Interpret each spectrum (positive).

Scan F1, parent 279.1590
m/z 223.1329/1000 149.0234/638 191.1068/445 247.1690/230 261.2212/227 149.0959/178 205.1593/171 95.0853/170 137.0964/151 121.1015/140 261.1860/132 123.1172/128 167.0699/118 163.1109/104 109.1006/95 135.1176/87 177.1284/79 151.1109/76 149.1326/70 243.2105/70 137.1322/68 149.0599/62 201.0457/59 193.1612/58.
Likely formula C16H22O4 ([M+H]+, ion C16H23O4+). tR 11.7 min.
Possible structures for C16H22O4 [M+H]+ (probability): Dibutyl phthalate, CCCCOC(=O)c1ccccc1C(=O)OCCCC (0.08) | Diisobutyl phthalate, CC(C)COC(=O)c1ccccc1C(=O)OCC(C)C (0.03) | none of these (0.89)
Annotated peaks: 95.0853: C7H11+ | 109.1006: C8H13+ | 121.1015: C9H13+ | 123.1172: C9H15+ | 135.1176: C10H15+ | 137.0964: C9H13O+ | 137.1322: C10H17+ | 149.0234: C8H5O3+ | 149.0599: C9H9O2+ | 149.0959: C10H13O+ | 149.1326: C11H17+ | 151.1109: C10H15O+ | 163.1109: C11H15O+ | 167.0699: C9H11O3+ | 191.1068: C12H15O2+ | 205.1593: C14H21O+ | 223.1329: C13H19O3+

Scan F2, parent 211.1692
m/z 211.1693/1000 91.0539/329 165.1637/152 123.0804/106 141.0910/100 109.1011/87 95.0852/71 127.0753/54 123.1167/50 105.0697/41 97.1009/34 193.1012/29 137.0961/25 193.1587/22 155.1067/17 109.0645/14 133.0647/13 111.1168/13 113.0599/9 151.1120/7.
Likely formula C13H22O2 ([M+H]+, ion C13H23O2+). tR 10.7 min.
Possible structures for C13H22O2 [M+H]+ (probability): 2-heptyl-3,4-dimethyl-2H-furan-5-one, CCCCCCCC1OC(=O)C(C)=C1C (0.18) | 5-methyl-3-(5-methylheptyl)furan-2(5H)-one, CCC(C)CCCCC1=CC(C)OC1=O (0.07) | none of these (0.75)
Annotated peaks: 91.0539: C7H7+ | 95.0852: C7H11+ | 97.1009: C7H13+ | 105.0697: C8H9+ | 109.0645: C7H9O+ | 109.1011: C8H13+ | 123.0804: C8H11O+ | 123.1167: C9H15+ | 127.0753: C7H11O2+ | 137.0961: C9H13O+ | 141.0910: C8H13O2+ | 155.1067: C9H15O2+ | 165.1637: C12H21+ | 193.1587: C13H21O+ | 211.1693: C13H23O2+ precursor

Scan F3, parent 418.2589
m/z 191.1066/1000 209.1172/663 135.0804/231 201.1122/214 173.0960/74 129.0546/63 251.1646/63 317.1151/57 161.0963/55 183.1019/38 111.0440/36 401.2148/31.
Ion formula C24H36NO5+; adduct and structure open. Likely class: Benzene and substituted derivatives. tR 10.5 min.
Annotated peaks: 129.0546: C6H9O3+ | 135.0804: C9H11O+ | 161.0963: C11H13O+ | 173.0960: C12H13O+ | 191.1066: C12H15O2+ | 201.1122: C10H17O4+ | 209.1172: C12H17O3+ | 251.1646: C15H23O3+

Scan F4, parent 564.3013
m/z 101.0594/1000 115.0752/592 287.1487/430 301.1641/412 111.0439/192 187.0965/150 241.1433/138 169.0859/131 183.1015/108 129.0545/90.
Ion formula C26H46NO12+; adduct and structure open. Likely class: Carboxylic acids and derivatives. tR 8.4 min.
Annotated peaks: 101.0594: C5H9O2+ | 111.0439: C6H7O2+ | 115.0752: C6H11O2+ | 129.0545: C6H9O3+ | 169.0859: C9H13O3+ | 183.1015: C10H15O3+ | 187.0965: C9H15O4+ | 241.1433: C13H21O4+ | 287.1487: C14H23O6+ | 301.1641: C15H25O6+

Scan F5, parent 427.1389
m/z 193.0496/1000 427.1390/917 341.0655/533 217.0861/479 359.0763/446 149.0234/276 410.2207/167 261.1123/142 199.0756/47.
Tentative composition C23H23O8+. tR 9.6 min.
Annotated peaks: 149.0234: C8H5O3+ | 193.0496: C10H9O4+ | 199.0756: C13H11O2+ | 217.0861: C13H13O3+ | 261.1123: C15H17O4+ | 341.0655: C18H13O7+ | 359.0763: C18H15O8+ | 427.1390: C23H23O8+ precursor

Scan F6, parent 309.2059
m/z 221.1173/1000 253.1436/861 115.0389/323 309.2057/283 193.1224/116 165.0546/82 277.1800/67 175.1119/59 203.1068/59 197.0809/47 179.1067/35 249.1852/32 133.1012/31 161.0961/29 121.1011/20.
Ion formula C18H29O4+; adduct and structure open. tR 11.2 min.
Annotated peaks: 115.0389: C5H7O3+ | 165.0546: C9H9O3+ | 175.1119: C12H15O+ | 193.1224: C12H17O2+ | 197.0809: C10H13O4+ | 221.1173: C13H17O3+ | 253.1436: C14H21O4+ | 277.1800: C17H25O3+ | 309.2057: C18H29O4+ precursor

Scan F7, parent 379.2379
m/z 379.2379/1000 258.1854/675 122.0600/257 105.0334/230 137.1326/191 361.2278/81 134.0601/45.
Ion formula C24H31N2O2+; adduct and structure open. Likely class: Benzene and substituted derivatives. tR 9.2 min.
Annotated peaks: 105.0334: C7H5O+ | 122.0600: C7H8NO+ | 134.0601: C8H8NO+ | 137.1326: C10H17+ | 258.1854: C17H24NO+ | 361.2278: C24H29N2O+ | 379.2379: C24H31N2O2+ precursor

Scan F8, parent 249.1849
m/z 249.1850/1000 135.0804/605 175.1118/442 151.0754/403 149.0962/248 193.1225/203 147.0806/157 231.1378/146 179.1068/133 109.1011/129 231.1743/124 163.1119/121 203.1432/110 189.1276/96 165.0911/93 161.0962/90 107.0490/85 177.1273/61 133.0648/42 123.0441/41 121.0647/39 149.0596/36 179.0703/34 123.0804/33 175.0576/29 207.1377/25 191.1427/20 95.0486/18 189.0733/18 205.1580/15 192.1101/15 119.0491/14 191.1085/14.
Ion formula C16H25O2+; adduct and structure open. tR 9.3 min.
Annotated peaks: 107.0490: C7H7O+ | 109.1011: C8H13+ | 121.0647: C8H9O+ | 123.0441: C7H7O2+ | 123.0804: C8H11O+ | 133.0648: C9H9O+ | 135.0804: C9H11O+ | 147.0806: C10H11O+ | 149.0596: C9H9O2+ | 149.0962: C10H13O+ | 151.0754: C9H11O2+ | 161.0962: C11H13O+ | 163.1119: C11H15O+ | 165.0911: C10H13O2+ | 175.1118: C12H15O+ | 177.1273: C12H17O+ | 179.1068: C11H15O2+ | 189.1276: C13H17O+ | 193.1225: C12H17O2+ | 203.1432: C14H19O+ | 207.1377: C13H19O2+ | 231.1743: C16H23O+ | 249.1850: C16H25O2+ precursor

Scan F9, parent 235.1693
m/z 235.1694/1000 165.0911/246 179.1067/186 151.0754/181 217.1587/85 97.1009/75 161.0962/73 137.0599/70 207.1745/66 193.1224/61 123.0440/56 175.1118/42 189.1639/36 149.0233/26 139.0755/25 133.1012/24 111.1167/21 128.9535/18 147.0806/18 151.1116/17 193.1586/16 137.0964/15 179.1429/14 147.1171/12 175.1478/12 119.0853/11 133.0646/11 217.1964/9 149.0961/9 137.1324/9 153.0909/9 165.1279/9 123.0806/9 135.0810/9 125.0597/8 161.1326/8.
Likely formula C15H22O2 ([M+H]+, ion C15H23O2+). tR 12.7 min.
Annotated peaks: 97.1009: C7H13+ | 111.1167: C8H15+ | 119.0853: C9H11+ | 123.0440: C7H7O2+ | 133.0646: C9H9O+ | 133.1012: C10H13+ | 137.0599: C8H9O2+ | 137.0964: C9H13O+ | 139.0755: C8H11O2+ | 147.0806: C10H11O+ | 147.1171: C11H15+ | 151.0754: C9H11O2+ | 151.1116: C10H15O+ | 161.0962: C11H13O+ | 165.0911: C10H13O2+ | 175.1118: C12H15O+ | 175.1478: C13H19+ | 179.1067: C11H15O2+ | 179.1429: C12H19O+ | 189.1639: C14H21+ | 193.1224: C12H17O2+ | 193.1586: C13H21O+ | 207.1745: C14H23O+ | 217.1587: C15H21O+ | 235.1694: C15H23O2+ precursor

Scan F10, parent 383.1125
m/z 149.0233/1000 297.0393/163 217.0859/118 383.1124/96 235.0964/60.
Tentative composition C21H19O7+. tR 12.8 min.
Annotated peaks: 149.0233: C8H5O3+ | 217.0859: C13H13O3+ | 235.0964: C13H15O4+ | 297.0393: C16H9O6+ | 383.1124: C21H19O7+ precursor

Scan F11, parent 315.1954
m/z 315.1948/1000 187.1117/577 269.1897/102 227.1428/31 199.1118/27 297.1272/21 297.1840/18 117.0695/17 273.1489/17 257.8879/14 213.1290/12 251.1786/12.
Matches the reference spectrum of 1,4a-dimethyl-9-oxo-7-propan-2-yl-3,4,10,10a-tetrahydro-2H-phenanthrene-1-carboxylic acid. Formula C20H26O3, ion [M+H]+, structure CC(C)c1ccc2c(c1)C(=O)CC1C(C)(C(=O)O)CCCC21C. tR 10.2 min.
Annotated peaks: 187.1117: C13H15O+ | 199.1118: C14H15O+ | 227.1428: C16H19O+ | 251.1786: C19H23+ | 269.1897: C19H25O+ | 273.1489: C17H21O3+ | 315.1948: C20H27O3+ precursor

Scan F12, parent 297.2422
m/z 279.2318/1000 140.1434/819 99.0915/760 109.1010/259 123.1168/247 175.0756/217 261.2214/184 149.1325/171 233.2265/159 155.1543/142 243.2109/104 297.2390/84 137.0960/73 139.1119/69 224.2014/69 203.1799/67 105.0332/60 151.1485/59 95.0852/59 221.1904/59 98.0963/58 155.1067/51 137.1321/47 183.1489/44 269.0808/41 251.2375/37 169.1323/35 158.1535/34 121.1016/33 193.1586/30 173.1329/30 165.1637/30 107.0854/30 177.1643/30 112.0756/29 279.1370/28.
Ion formula C18H33O3+; adduct and structure open. tR 10.8 min.
Annotated peaks: 95.0852: C7H11+ | 105.0332: C7H5O+ | 109.1010: C8H13+ | 123.1168: C9H15+ | 137.0960: C9H13O+ | 137.1321: C10H17+ | 139.1119: C9H15O+ | 149.1325: C11H17+ | 151.1485: C11H19+ | 155.1067: C9H15O2+ | 203.1799: C15H23+ | 221.1904: C15H25O+ | 233.2265: C17H29+ | 243.2109: C18H27+ | 261.2214: C18H29O+ | 279.2318: C18H31O2+ | 297.2390: C18H33O3+ precursor

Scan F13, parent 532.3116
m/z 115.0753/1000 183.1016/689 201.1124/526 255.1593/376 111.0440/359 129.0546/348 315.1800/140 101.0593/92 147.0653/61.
Level 4: C26H46NO10+. tR 11.6 min.
Annotated peaks: 101.0593: C5H9O2+ | 111.0440: C6H7O2+ | 115.0753: C6H11O2+ | 129.0546: C6H9O3+ | 147.0653: C6H11O4+ | 183.1016: C10H15O3+ | 201.1124: C10H17O4+ | 255.1593: C14H23O4+ | 315.1800: C16H27O6+

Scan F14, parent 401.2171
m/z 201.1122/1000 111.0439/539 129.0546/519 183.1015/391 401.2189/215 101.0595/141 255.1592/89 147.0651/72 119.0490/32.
Ion formula C20H33O8+; adduct and structure open. Likely class: Carboxylic acids and derivatives. tR 9.5 min.
Annotated peaks: 101.0595: C5H9O2+ | 111.0439: C6H7O2+ | 129.0546: C6H9O3+ | 147.0651: C6H11O4+ | 183.1015: C10H15O3+ | 201.1122: C10H17O4+ | 255.1592: C14H23O4+ | 401.2189: C20H33O8+ precursor

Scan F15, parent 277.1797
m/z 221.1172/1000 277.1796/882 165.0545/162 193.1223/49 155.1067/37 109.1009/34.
Ion formula C17H25O3+; adduct and structure open. tR 10.4 min.
Annotated peaks: 165.0545: C9H9O3+ | 193.1223: C12H17O2+ | 221.1172: C13H17O3+ | 277.1796: C17H25O3+ precursor

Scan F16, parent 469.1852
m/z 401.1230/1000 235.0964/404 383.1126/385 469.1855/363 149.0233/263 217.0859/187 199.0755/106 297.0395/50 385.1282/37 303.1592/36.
Tentative composition C26H29O8+. tR 14.2 min.
Annotated peaks: 149.0233: C8H5O3+ | 199.0755: C13H11O2+ | 217.0859: C13H13O3+ | 235.0964: C13H15O4+ | 297.0395: C16H9O6+ | 383.1126: C21H19O7+ | 401.1230: C21H21O8+ | 469.1855: C26H29O8+ precursor

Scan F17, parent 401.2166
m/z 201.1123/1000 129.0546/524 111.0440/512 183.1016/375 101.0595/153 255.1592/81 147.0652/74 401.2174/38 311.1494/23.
Ion formula C20H33O8+; adduct and structure open. Likely class: Carboxylic acids and derivatives. tR 7.5 min.
Annotated peaks: 101.0595: C5H9O2+ | 111.0440: C6H7O2+ | 129.0546: C6H9O3+ | 147.0652: C6H11O4+ | 183.1016: C10H15O3+ | 201.1123: C10H17O4+ | 255.1592: C14H23O4+ | 401.2174: C20H33O8+ precursor

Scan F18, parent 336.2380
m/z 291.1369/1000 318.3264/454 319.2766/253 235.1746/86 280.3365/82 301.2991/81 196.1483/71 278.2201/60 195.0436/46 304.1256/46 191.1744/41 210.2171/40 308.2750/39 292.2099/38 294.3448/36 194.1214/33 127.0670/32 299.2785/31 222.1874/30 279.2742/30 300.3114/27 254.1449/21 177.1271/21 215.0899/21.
No annotation. tR 11.7 min.

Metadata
Species: Homo sapiens
Mass spectrometer: LTQ Orbitrap Velos
Method: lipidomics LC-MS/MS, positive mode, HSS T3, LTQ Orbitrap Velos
Treatment: mock infection (no virus)
Material: primary lung fibroblasts
Time: 48 h
Study: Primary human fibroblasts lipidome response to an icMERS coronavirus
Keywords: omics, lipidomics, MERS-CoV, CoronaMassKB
